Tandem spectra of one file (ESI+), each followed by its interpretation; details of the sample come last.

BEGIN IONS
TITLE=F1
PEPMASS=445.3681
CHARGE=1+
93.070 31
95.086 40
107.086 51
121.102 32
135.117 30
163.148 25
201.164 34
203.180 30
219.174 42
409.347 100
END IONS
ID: Main product ions: 409.347 C29H45O+, 219.174 C15H23O+, 201.164 C15H21+, 121.102 C9H13+, 107.086 C8H11+, 95.086 C7H11+. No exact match. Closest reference: Allobetulin, CC1(C)CCC23CCC4(C)C(CCC5C6(C)CCC(O)C(C)(C)C6CCC54C)C2C1OC3 ([M+H]+ 443.3884), shifted by +1.9793 (+O -CH2). Formula C29H48O3, [M+H]+. Treat the relationship as a lead only. CE 27.5.

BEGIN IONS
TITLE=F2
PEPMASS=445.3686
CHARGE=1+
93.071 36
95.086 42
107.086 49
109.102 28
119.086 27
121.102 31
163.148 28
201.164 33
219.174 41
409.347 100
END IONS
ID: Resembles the [M+H]+ spectrum of Allobetulin (CC1(C)CCC23CCC4(C)C(CCC5C6(C)CCC(O)C(C)(C)C6CCC54C)C2C1OC3, m/z 443.3884); the precursor differs by +O -CH2. Ion C29H49O3+, neutral C29H48O3. The formula is firmer than the structure. CE 27.5.

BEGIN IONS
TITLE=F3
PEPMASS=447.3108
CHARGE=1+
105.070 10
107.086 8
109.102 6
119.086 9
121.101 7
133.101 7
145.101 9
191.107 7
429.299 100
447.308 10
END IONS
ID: Fragments: 429.299 C27H41O4+, 145.101 C11H13+, 119.086 C9H11+, 105.070 C8H9+. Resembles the [M+H-H2O]+ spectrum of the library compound (CCOC(=O)CCC(C)C1CCC2C3CCC4CC(O)CCC4(C)C3CC(O)C12C, m/z 403.3207); the precursor differs by +CO2. That gives C27H43O5+. Most simply a carboxyl group added, position undetermined. The scaffold is a hypothesis. CE 27.5.

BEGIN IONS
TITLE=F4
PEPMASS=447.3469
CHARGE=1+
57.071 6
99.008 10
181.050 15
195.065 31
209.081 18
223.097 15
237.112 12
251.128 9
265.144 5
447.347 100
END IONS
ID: Assigned ions: 223.097 C12H15O4+, 209.081 C11H13O4+, 195.065 C10H11O4+. Ion formula C28H47O4+; adduct and structure open. (p = 0.93). CE 27.5.
Structure candidates for C28H46O4 [M+H]+, most likely first: CCCCCCCCCCCCCCCCCC1CC(=O)c2c(O)c(C)c(O)c(C)c2O1, p=0.07; CCCCC=CCCCCCCCCCCCCCCCC1=C(O)C(=O)C(C)=C(O)C1=O, p=0.03; CCCCC=CCCCCCCCCCCCCCCCCC1=C(O)C(=O)C=C(O)C1=O (in silico), p=0.03; something else, p=0.87

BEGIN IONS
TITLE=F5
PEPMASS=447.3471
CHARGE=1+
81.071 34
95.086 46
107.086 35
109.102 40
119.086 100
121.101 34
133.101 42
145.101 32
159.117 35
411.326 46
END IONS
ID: Fragments: 411.326 C28H43O2+, 119.086 C9H11+, 95.086 C7H11+. Ion formula C28H47O4+; adduct and structure open. (p = 0.99). CE 27.5.

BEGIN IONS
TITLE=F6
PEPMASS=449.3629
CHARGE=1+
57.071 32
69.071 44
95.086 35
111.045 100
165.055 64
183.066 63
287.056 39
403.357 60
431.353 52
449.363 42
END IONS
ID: Assigned ions: 403.357 C27H47O2+, 183.066 C9H11O4+, 165.055 C9H9O3+, 111.045 C6H7O2+. Ion formula C28H49O4+; adduct and structure open. (p = 0.94). CE 27.5.

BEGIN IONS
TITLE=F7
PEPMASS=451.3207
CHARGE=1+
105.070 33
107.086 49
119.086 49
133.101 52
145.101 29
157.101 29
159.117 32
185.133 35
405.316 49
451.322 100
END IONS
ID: Main product ions: 133.101 C10H13+, 119.086 C9H11+. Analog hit: enoxolone | CC1(C(=O)O)CCC2(C)CCC3(C)C(=CC(=O)C4C5(C)CCC(O)C(C)(C)C5CCC43C)C2C1 | [M+H-H2O]+ | delta -2.0157 | -H2. That gives C30H43O3+. Treat the relationship as a lead only. CE 27.5.

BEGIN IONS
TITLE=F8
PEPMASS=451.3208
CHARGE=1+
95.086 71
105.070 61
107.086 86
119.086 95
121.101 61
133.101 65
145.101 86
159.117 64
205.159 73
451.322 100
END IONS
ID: Fragments: 159.117 C12H15+, 145.101 C11H13+, 133.101 C10H13+, 119.086 C9H11+, 107.086 C8H11+, 95.086 C7H11+. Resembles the [M+H-H2O]+ spectrum of enoxolone (CC1(C(=O)O)CCC2(C)CCC3(C)C(=CC(=O)C4C5(C)CCC(O)C(C)(C)C5CCC43C)C2C1, m/z 453.3363); the precursor differs by -H2. That gives C30H43O3+. The scaffold is a hypothesis. CE 27.5.

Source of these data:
Organism listed for the study: Rosa multiflora
Acquired on: Q Exactive
Study: Reference metabolome of Rosa multiflora, several tissues, redundant spectra removed
